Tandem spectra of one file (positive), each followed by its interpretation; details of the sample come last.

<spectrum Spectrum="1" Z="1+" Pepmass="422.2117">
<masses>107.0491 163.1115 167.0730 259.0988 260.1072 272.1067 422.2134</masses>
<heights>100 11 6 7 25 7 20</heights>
<ion>"C7H7O+" "C11H15O+" "" "" "C18H14NO+ (loss of C11H14O)" "C19H14NO+ (loss of C10H14O)" "C29H28NO2+ (precursor)"</ion>
</spectrum>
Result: Best ion formula, uncertain: C29H28NO2+. Another ion of the same compound would help confirm this. Estimated probability 0.61. Elutes at 396 s.

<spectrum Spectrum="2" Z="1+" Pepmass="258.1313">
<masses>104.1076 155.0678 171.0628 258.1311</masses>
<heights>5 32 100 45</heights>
<ion>"C5H14NO+ (loss of C5H7NaO4)" "C6H12NaO3+ (loss of C4H9NO2)" "C6H12NaO4+ (loss of C4H9NO)" "C10H21NNaO5+ (precursor)"</ion>
</spectrum>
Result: The ion is C10H21NNaO5+. Another ion of the same compound would help confirm this. Estimated probability 0.91. Elutes at 20 s.

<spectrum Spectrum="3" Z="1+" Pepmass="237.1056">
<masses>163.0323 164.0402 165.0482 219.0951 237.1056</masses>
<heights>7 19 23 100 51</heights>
<ion>"C8H7N2S+ (loss of C4H10O)" "C8H8N2S+•" "C8H9N2S+ (loss of C4H8O)" "C12H15N2S+ (loss of H2O)" "C12H17N2OS+ (precursor)"</ion>
</spectrum>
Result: Likely formula C12H16N2OS ([M+H]+, ion C12H17N2OS+). Class: Benzimidazoles. Estimated probability 1.00. Elutes at 166 s.
Structure candidates for C12H16N2OS [M+H]+, most likely first: Cc1ccc2nc(SCC(C)(C)O)[nH]c2c1 (21%) | 2-methyl-1-(1-methylbenzimidazol-2-yl)sulfanylpropan-2-ol, Cn1c(SCC(C)(C)O)nc2ccccc21 (9%) | not listed (70%)

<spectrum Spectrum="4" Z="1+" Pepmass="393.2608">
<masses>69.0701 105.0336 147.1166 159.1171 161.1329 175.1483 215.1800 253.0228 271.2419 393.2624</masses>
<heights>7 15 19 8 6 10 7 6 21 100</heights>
<ion>"C5H9+" "C7H5O+" "C11H15+" "C12H15+" "C12H17+" "C13H19+" "C16H23+ (loss of C5H15NaO5)" "" "C20H31+ (loss of CH7NaO5)" "C21H38NaO5+ (precursor)"</ion>
</spectrum>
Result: The ion is C21H38NaO5+. Another ion of the same compound would help confirm this. Estimated probability 0.94. Elutes at 390 s.

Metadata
Source given for the study: environmental samples
Acquired on: Q Exactive
Method: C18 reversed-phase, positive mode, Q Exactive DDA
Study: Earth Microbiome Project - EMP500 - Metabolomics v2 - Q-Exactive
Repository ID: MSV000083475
